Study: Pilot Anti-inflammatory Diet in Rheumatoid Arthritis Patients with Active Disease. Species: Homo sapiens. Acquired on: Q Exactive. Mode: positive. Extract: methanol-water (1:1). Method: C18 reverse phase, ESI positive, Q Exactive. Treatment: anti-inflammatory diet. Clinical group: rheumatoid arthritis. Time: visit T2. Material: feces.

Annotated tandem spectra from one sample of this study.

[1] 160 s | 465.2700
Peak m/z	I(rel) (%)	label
70.0659	20	C4H8N+
72.0815	54	C4H10N+
84.0449	10	C4H6NO+
84.0815	19	C5H10N+
86.0970	100	C5H12N+
102.0553	10	C4H8NO2+
110.0715	9	C5H8N3+
120.0811	91	C8H10N+
136.0759	79	C8H10NO+
207.1129	72	C11H15N2O2+
231.1705	34	C11H23N2O3+
235.1079	60	C12H15N2O3+
279.1698	13
312.0864	10
Annotation: C23H37N4O6+; most likely C23H36N4O6 as [M+H]+. No structure assigned.

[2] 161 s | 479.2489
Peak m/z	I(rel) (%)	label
70.0658	30	C4H8N+
72.0815	38	C4H10N+
84.0814	19	C5H10N+
86.0970	68	C5H12N+
102.0555	8	C4H8NO2+
110.0717	10	C5H8N3+
120.0810	100	C8H10N+
129.1026	9	C6H13N2O+
136.0758	10	C8H10NO+
187.1082	7	C8H15N2O3+
215.1397	16	C10H19N2O3+
237.1237	16	C12H17N2O3+
243.1349	9	C11H19N2O4+
277.1183	7	C14H17N2O4+
Annotation: C23H35N4O7+; most likely C23H34N4O7 as [M+H]+. No structure assigned.

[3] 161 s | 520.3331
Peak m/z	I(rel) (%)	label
70.0658	24
72.0816	15
84.0450	7
84.0817	10
86.0970	48
89.0603	100	C4H9O2+
110.0721	7
116.0710	7
120.0811	8
129.1030	13
133.0860	60	C6H13O3+
136.0764	13
177.1122	25	C8H17O4+
503.3058	7	C22H47O12+ loss of NH3
Annotation: The ion is C22H50NO12+.

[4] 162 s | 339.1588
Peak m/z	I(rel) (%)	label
103.0547	7	C8H7+
131.0493	65	C9H7O+
137.0598	100	C8H9O2+
155.0856	10	C12H11+ loss of C9H12O4
163.0754	61	C10H11O2+ loss of C11H12O2
175.0755	11
177.0910	7	C11H13O2+ loss of C10H10O2
183.0806	23	C13H11O+ loss of C8H12O3
187.0756	8
189.0911	13	C12H13O2+ loss of C9H10O2
215.1068	60	C14H15O2+ loss of C7H8O2
265.0859	5
297.1113	4
339.1587	76	C21H23O4+ (precursor)
Annotation: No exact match. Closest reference: 1-(4-hydroxy-3-methoxyphenyl)-6-methoxy-2,3-dimethyl-3,4-dihydro-1H-naphthalene-2,7-diol, COc1cc(C2c3cc(O)c(OC)cc3CC(C)C2(C)O)ccc1O ([M+H-H2O]+ 327.1591), shifted by +12.0000 (+C). (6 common, 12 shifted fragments) Ion formula C21H23O4+. The scaffold is a hypothesis.

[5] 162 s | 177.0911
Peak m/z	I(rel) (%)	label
115.0545	3
117.0338	8	C8H5O+ loss of C3H8O
117.0702	27	C9H9+ loss of C2H4O2
145.0285	21
145.0649	84	C10H9O+ loss of CH4O
149.0599	4	C9H9O2+ loss of C2H4
177.0911	100	C11H13O2+ (precursor)
Annotation: The ion is C11H13O2+.

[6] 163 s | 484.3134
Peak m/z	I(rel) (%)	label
70.0659	57	C4H8N+
72.0815	31	C4H10N+
84.0815	5	C5H10N+
86.0970	16	C5H12N+
120.0811	5	C8H10N+
136.0758	4	C8H10NO+
169.1335	4	C9H17N2O+
215.1392	100	C10H19N2O3+
229.1543	8	C11H21N2O3+
Annotation: The ion is C23H42N5O6+. Class: Polypeptides.

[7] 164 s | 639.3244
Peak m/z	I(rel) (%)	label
86.0970	39	C5H12N+
116.0710	100	C5H10NO2+
120.0811	68	C8H10N+
200.0917	23	C9H14NO4+
221.1288	26	C12H17N2O2+
251.1389	45	C13H19N2O3+
263.1393	97	C14H19N2O3+
265.1548	56	C14H21N2O3+
279.1341	34	C14H19N2O4+
293.1498	33	C15H21N2O4+
295.1654	76	C15H23N2O4+
313.1759	46	C15H25N2O5+
323.1604	52	C16H23N2O5+
331.1866	31	C15H27N2O6+
Annotation: C30H47N4O11+; most likely C30H46N4O11 as [M+H]+. No structure assigned.
Structure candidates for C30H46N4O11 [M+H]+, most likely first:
- 18% CC(C)CC(NC(=O)C(NCC(=O)C(O)C(O)C(O)CO)C(C)O)C(=O)NC(Cc1ccccc1)C(=O)N1CCCC1C(=O)O (in silico)
- 82% other

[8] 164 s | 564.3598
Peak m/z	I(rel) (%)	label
70.0659	9
72.0818	4
84.0818	4
86.0972	7
87.0447	12	C4H7O2+
89.0603	100	C4H9O2+
120.0817	3
131.0711	3
133.0861	57	C6H13O3+
177.1121	15	C8H17O4+
Annotation: The ion is C24H54NO13+.

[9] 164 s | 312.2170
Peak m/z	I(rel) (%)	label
60.0816	13	C3H10N+
67.0550	3
81.0705	4	C6H9+
85.0291	100	C4H5O2+
109.1016	8	C8H13+
123.1173	3
133.1014	3
144.1020	3
151.1116	3
253.1437	5	C14H21O4+ loss of C3H9N
312.2169	41	C17H30NO4+ (precursor)
Annotation: Fragments are those of a acylcarnitine. Mass fits CAR 10:2, C17H29NO4, as [M+H]+.

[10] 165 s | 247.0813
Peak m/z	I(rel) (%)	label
55.0187	7	C3H3O+ loss of C7H12O6
55.0551	14	C4H7+ loss of C6H8O7
57.0344	7	C3H5O+ loss of C7H10O6
69.0342	8	C4H5O+ loss of C6H10O6
70.0659	5
71.0499	20	C4H7O+ loss of C6H8O6
73.0292	16	C3H5O2+ loss of C7H10O5
83.0498	85	C5H7O+ loss of C5H8O6
85.0291	85	C4H5O2+ loss of C6H10O5
101.0238	100	C4H5O3+ loss of C6H10O4
101.0600	5	C5H9O2+ loss of C5H6O5
111.0445	51	C6H7O2+ loss of C4H8O5
129.0549	24	C6H9O3+ loss of C4H6O4
229.0711	17	C10H13O6+ loss of H2O
Annotation: The ion is C10H15O7+.
Structure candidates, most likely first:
- 6% O=C(O)CCC(=O)OC1COC2C(O)COC12 as [M+H]+
- 4% CC1OC(O)C(OC(=O)CCC(=O)O)C(O)C1O as [M+H-H2O]+ (in silico)
- 3% CC1OC(O)C(O)C(OC(=O)CCC(=O)O)C1O as [M+H-H2O]+ (in silico)
- 87% other

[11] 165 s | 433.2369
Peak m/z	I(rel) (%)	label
60.0816	16	C3H10N+
81.0705	8	C6H9+
84.0814	7	C5H10N+
85.0290	100	C4H5O2+
86.0971	12	C5H12N+
109.1017	6	C8H13+
122.0274	7	C3H8NO2S+
123.1172	8	C9H15+
130.0865	23	C6H12NO2+
144.1021	17	C7H14NO2+
151.1119	14	C10H15O+
169.1226	9	C10H17O2+
253.1436	31	C14H21O4+ loss of C6H16N2O2S
433.2374	85	C20H37N2O6S+ (precursor)
Annotation: C20H37N2O6S+; most likely C20H36N2O6S as [M+H]+. No structure assigned.
Structure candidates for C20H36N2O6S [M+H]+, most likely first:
- 14% CCCCCC=CC(CC(=O)OC(CC(=O)[O-])C[N+](C)(C)C)SCC(N)C(=O)O (in silico)
- 3% CCCCCC=CC(CC(=O)OC(CCC(=O)[O-])[N+](C)(C)C)SCC(N)C(=O)O (in silico)
- 83% other

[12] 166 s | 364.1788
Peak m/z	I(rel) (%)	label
70.0660	16	C4H8N+
83.0497	16	C5H7O+
84.0815	8	C5H10N+
86.0971	21	C5H12N+
109.1016	16	C8H13+
122.0274	8	C3H8NO2S+
155.1069	11	C9H15O2+
173.1176	25	C9H17O3+ loss of C7H13NO3S
189.1126	17	C9H17O4+ loss of C7H13NO2S
207.1379	14	C13H19O2+ loss of C3H11NO4S
225.1487	100	C13H21O3+ loss of C3H9NO3S
259.0963	9
277.1079	9
300.1629	11	C15H26NO3S+ loss of CH2O2 + H2O
Annotation: C16H30NO6S+; most likely C16H29NO6S as [M+H]+. No structure assigned.

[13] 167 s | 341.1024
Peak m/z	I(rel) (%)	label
84.0814	6
86.0971	9
123.0444	100	C7H7O2+
149.0601	5	C9H9O2+ loss of C10H8O4
165.0546	10	C9H9O3+ loss of C10H8O3
177.0548	8	C10H9O3+ loss of C9H8O3
193.0500	9	C10H9O4+ loss of C9H8O2
277.0860	14	C18H13O3+ loss of CH2O2 + H2O
281.0813	7	C17H13O4+ loss of C2H4O2
295.0970	17	C18H15O4+ loss of CH2O2
313.1080	12	C18H17O5+ loss of CO
323.0406	5
323.0939	5
341.1025	36	C19H17O6+ (precursor)
Annotation: The ion is C19H17O6+.

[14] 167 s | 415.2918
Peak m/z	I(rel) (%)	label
70.0658	16	C4H8N+
72.0814	38	C4H10N+
84.0814	13	C5H10N+
86.0970	100	C5H12N+
89.0602	13
132.1023	7	C6H14NO2+
133.0861	8
143.1179	6	C7H15N2O+
157.1339	26	C8H17N2O+
185.1285	23	C9H17N2O2+
185.1656	16	C10H21N2O+
203.1394	10	C9H19N2O3+
213.1604	17	C11H21N2O2+
231.1710	13	C11H23N2O3+ loss of C9H16N2O2
Annotation: C20H39N4O5+; most likely C20H38N4O5 as [M+H]+. No structure assigned. Class: Polypeptides.
Structure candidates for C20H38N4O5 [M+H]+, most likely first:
- 7% CCC(C)C(NC(=O)C(NC(=O)C(NC(=O)C(C)N)C(C)CC)C(C)C)C(=O)O (in silico)
- 3% CCC(C)C(NC(=O)C(C)N)C(=O)NC(C(=O)NC(CC(C)C)C(=O)O)C(C)C (in silico)
- 90% other

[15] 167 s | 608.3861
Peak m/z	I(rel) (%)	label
70.0659	4
72.0816	4
86.0971	6
87.0447	11	C4H7O2+
89.0603	100	C4H9O2+
131.0704	3
133.0861	53	C6H13O3+
177.1125	12	C8H17O4+
Annotation: The ion is C26H58NO14+.

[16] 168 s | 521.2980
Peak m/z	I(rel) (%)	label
70.0659	6	C4H8N+
86.0970	9	C5H12N+
100.0762	22	C5H10NO+
116.0709	36	C5H10NO2+
118.0866	100	C5H12NO2+
120.0811	19	C8H10N+
128.0708	5	C6H10NO2+
145.0972	5	C6H13N2O2+
231.1705	71	C11H23N2O3+
259.1654	34	C12H23N2O4+
263.1392	30	C14H19N2O3+
406.2333	15	C21H32N3O5+ loss of C5H9NO2
Annotation: C26H41N4O7+; most likely C26H40N4O7 as [M+H]+. No structure assigned.

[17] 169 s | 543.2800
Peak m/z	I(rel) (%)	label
70.0658	45	C4H8N+
72.0815	21	C4H10N+
84.0814	20	C5H10N+
86.0971	39	C5H12N+
89.0601	24
120.0813	19	C8H10N+
133.0863	14
209.1263	18	C9H18N2NaO2+
229.1553	25	C11H21N2O3+
255.1317	19	C10H20N2NaO4+
356.1943	15	C18H27N3NaO3+ loss of C8H13NO4
402.1990	40
499.2532	100	C24H36N4NaO6+ loss of C2H4O
543.2797	58	C26H40N4NaO7+ (precursor)
Annotation: C26H40N4NaO7+; most likely C26H40N4O7 as [M+Na]+. No structure assigned. This ion alone may not settle the call.

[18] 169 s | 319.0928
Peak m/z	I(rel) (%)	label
89.0615	3
124.0760	5	C7H10NO+ loss of C8H5NO5
152.0709	4	C8H10NO2+ loss of C7H5NO4
166.0863	4	C9H12NO2+ loss of C6H3NO4
194.0816	6	C10H12NO3+ loss of C5H3NO3
195.0888	3
239.0813	4	C14H11N2O2+ loss of CH4O4
255.0761	7	C14H11N2O3+ loss of CH2O2 + H2O
257.1649	13
283.0715	48	C15H11N2O4+ loss of 2 H2O
283.1445	3
301.0821	89	C15H13N2O5+ loss of H2O
301.1537	17
319.0923	100	C15H15N2O6+ (precursor)
Annotation: The ion is C15H15N2O6+.

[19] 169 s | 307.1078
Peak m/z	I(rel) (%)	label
124.0761	5
126.0915	4
136.0757	12	C8H10NO+ loss of C10H5NO2
138.0914	28
152.0707	13	C8H10NO2+ loss of C10H5NO
164.0706	100	C9H10NO2+ loss of C9H5NO
170.0813	4
182.0813	23
261.1020	5	C17H13N2O+ loss of CH2O2
289.0971	30	C18H13N2O2+ loss of H2O
289.1455	4
307.1078	18	C18H15N2O3+ (precursor)
Annotation: The ion is C18H15N2O3+.

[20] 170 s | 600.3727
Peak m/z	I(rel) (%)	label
70.0659	19	C4H8N+
72.0816	30	C4H10N+
86.0971	84	C5H12N+
120.0813	12	C8H10N+
143.1180	78	C7H15N2O+
171.1130	100	C8H15N2O2+
187.1442	23	C9H19N2O2+
197.1287	12	C10H17N2O2+
203.1398	12	C9H19N2O3+
228.1345	25	C10H18N3O3+
242.1502	57	C11H20N3O3+
299.1715	14
313.2239	23	C15H29N4O3+
341.2186	17
Annotation: C27H50N7O8+; most likely C27H49N7O8 as [M+H]+. No structure assigned.

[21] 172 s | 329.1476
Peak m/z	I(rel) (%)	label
70.0659	17	C4H8N+
72.0814	11	C4H10N+
84.0814	13	C5H10N+
86.0972	14	C5H12N+
89.0604	18
120.0813	9	C8H10N+
124.0761	7	C7H10NO+
132.0116	5
132.0425	15	C6H7NNaO+ loss of C10H15NO3
133.0864	4
136.0763	9	C8H10NO+ loss of C8H12NNaO3
191.0558	10	C8H10NNaO3+•
205.0711	6	C9H12NNaO3+•
329.1478	100	C16H22N2NaO4+ (precursor)
Annotation: The ion is C16H22N2NaO4+. This ion alone may not settle the call.

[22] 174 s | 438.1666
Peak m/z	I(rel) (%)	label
70.0659	21	C4H8N+
72.0814	12	C4H10N+
84.0451	5	C4H6NO+
84.0814	18	C5H10N+
86.0969	35	C5H12N+
110.0718	9	C5H8N3+
120.0810	31	C8H10N+
201.1238	7	C9H17N2O3+
324.1897	5
347.1250	5	C17H19N2O6+ loss of C6H5N
360.1349	9	C21H18N3O3+ loss of C2H6O3
402.1434	25
420.1553	72	C23H22N3O5+ loss of H2O
438.1662	100	C23H24N3O6+ (precursor)
Annotation: The ion is C23H24N3O6+. This ion alone may not settle the call.

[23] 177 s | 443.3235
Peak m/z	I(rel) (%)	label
70.0660	16	C4H8N+
72.0815	78	C4H10N+
86.0970	100	C5H12N+
89.0603	14
120.0813	12	C8H10N+
136.0761	20	C8H10NO+
171.1489	11	C9H19N2O+
185.1650	60	C10H21N2O+
199.1451	10	C10H19N2O2+
213.1599	55	C11H21N2O2+
231.1706	41	C11H23N2O3+
272.0923	11
318.0936	16
426.1343	30
Annotation: C22H43N4O5+; most likely C22H42N4O5 as [M+H]+. No structure assigned.

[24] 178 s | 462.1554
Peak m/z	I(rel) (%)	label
60.0816	4
70.0659	10	C4H8N+
72.0815	4
84.0813	6	C5H10N+
85.0290	10	C4H5O2+
86.0971	13	C5H12N+
120.0810	7	C8H10N+
266.0815	4
294.0761	47	C17H12NO4+ loss of C9H12O3
312.0869	12	C17H14NO5+ loss of C9H10O2
337.1103	4
426.1328	7
444.1440	100	C26H22NO6+ loss of H2O
462.1548	97	C26H24NO7+ (precursor)
Annotation: Formula only (level 4): ion C26H24NO7+; adduct uncertain.

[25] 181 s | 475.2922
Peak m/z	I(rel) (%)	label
70.0659	83	C4H8N+
72.0815	15	C4H10N+
120.0811	24	C8H10N+
219.1493	11	C13H19N2O+
229.1548	100	C11H21N2O3+
247.1442	3
Annotation: The ion is C25H39N4O5+.

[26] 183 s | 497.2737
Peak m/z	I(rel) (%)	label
70.0659	5	C4H8N+
84.0815	3	C5H10N+
86.0973	4	C5H12N+
110.0716	2
120.0812	4	C8H10N+
124.0762	2
138.0527	9	C5H9NNaO2+
188.0687	5	C9H11NNaO2+
198.0530	5	C10H9NNaO2+
251.1370	4	C11H20N2NaO3+
285.1216	2
287.1366	32
384.1895	55	C19H27N3NaO4+ loss of C6H11NO
497.2736	100	C25H38N4NaO5+ (precursor)
Annotation: C25H38N4NaO5+; most likely C25H38N4O5 as [M+Na]+. No structure assigned. Class: Polypeptides.
Structure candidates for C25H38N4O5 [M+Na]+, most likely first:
- 7% CCC(C)C(NC(=O)C1CCCN1C(=O)C(Cc1ccccc1)NC(=O)C(N)C(C)C)C(=O)O (in silico)
- 6% CC(C)CC(NC(=O)C1CCCN1C(=O)C(Cc1ccccc1)NC(=O)C(N)C(C)C)C(=O)O (in silico)
- 87% other

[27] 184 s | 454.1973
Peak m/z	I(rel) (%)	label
70.0659	6	C4H8N+
84.0812	8	C5H10N+
86.0970	9	C5H12N+
138.0913	5	C8H12NO+
166.0864	9	C9H12NO2+
311.1028	55	C17H15N2O4+ loss of C7H13NO2
312.1106	44	C17H16N2O4+•
329.1133	100	C17H17N2O5+ loss of C7H11NO
329.1529	5
330.1214	81	C17H18N2O5+•
330.1566	5
436.1144	13
436.1855	7
454.1956	70	C24H28N3O6+ (precursor)
Annotation: Ion formula probably C24H28N3O6+. This ion alone may not settle the call.

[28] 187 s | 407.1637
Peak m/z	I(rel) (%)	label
70.0659	10	C4H8N+
84.0814	10	C5H10N+
86.0971	23	C5H12N+
88.0398	12	C3H6NO2+
89.0604	9
112.0763	15	C6H10NO+
193.0322	8	C10H9O2S+
203.0702	11	C12H11O3+
233.0269	100	C12H9O3S+ loss of C8H18N2O2
235.0421	14	C12H11O3S+ loss of C8H16N2O2
276.0685	12	C14H14NO3S+ loss of C6H13NO2
294.0799	14	C14H16NO4S+ loss of C6H11NO
318.1164	8	C17H20NO3S+ loss of C3H7NO2
322.0739	22	C15H16NO5S+ loss of C5H11N
Annotation: C20H27N2O5S+; most likely C20H26N2O5S as [M+H]+. No structure assigned.

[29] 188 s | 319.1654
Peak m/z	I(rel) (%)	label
124.0758	5	C7H10NO+ loss of C10H13NO3
148.0756	94	C9H10NO+ loss of C8H13NO3
149.0835	3
166.0862	100	C9H12NO2+ loss of C8H11NO2
176.0706	4	C10H10NO2+ loss of C7H13NO2
194.0811	56	C10H12NO3+ loss of C7H11NO
231.1490	4	C14H19N2O+ loss of C3H4O3
259.1439	4
273.1595	27	C16H21N2O2+ loss of CH2O2
291.1701	3
301.1544	14	C17H21N2O3+ loss of H2O
319.1656	3	C17H23N2O4+ (precursor)
Annotation: C17H23N2O4+; most likely C17H22N2O4 as [M+H]+. No structure assigned.

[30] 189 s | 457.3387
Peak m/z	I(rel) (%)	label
70.0661	4	C4H8N+
72.0814	19	C4H10N+
84.0815	5	C5H10N+
86.0970	100	C5H12N+
89.0603	20
124.0761	4	C7H10NO+
133.0862	7
140.0684	12
185.1649	30	C10H21N2O+
199.1808	12	C11H23N2O+
213.1602	26	C11H21N2O2+
227.1755	13	C12H23N2O2+
231.1707	10	C11H23N2O3+
245.1865	20	C12H25N2O3+
Annotation: C23H45N4O5+; most likely C23H44N4O5 as [M+H]+. No structure assigned.

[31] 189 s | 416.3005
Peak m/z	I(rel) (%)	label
60.0816	16	C3H10N+
71.0498	9	C4H7O+
81.0706	9	C6H9+
85.0290	38	C4H5O2+
86.0970	10	C5H12N+
95.0863	8	C7H11+
107.0859	9	C8H11+
109.1016	10	C8H13+
121.1018	9	C9H13+
123.1170	11	C9H15+
143.1071	10	C8H15O2+
149.1329	13	C11H17+
237.1866	7
416.3027	100	C22H42NO6+ (precursor)
Annotation: CAR 15:1;O2, C22H41NO6, [M+H]+; acylcarnitine by its class-specific fragments.

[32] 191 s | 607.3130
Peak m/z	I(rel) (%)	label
299.1385	5	C17H19N2O3+
330.1575	7
331.1653	11	C18H23N2O4+
346.1922	4
348.2075	4	C22H26N3O+
358.1526	22	C19H22N2O5+•
359.1602	100	C19H23N2O5+
464.2188	11	C26H30N3O5+ loss of C7H13NO2
465.2261	5
482.2288	23	C26H32N3O6+ loss of C7H11NO
483.2363	4
589.3038	4	C33H41N4O6+ loss of H2O
Annotation: C33H43N4O7+; most likely C33H42N4O7 as [M+H]+. No structure assigned.

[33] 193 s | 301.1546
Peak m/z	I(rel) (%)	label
124.0759	11	C7H10NO+ loss of C10H11NO2
135.0679	5
136.0757	4	C8H10NO+ loss of C9H11NO2
148.0757	100	C9H10NO+ loss of C8H11NO2
149.0836	5
255.1128	4
259.1441	4
273.1596	11	C16H21N2O2+ loss of CO
301.1539	5	C17H21N2O3+ (precursor)
Annotation: The ion is C17H21N2O3+.
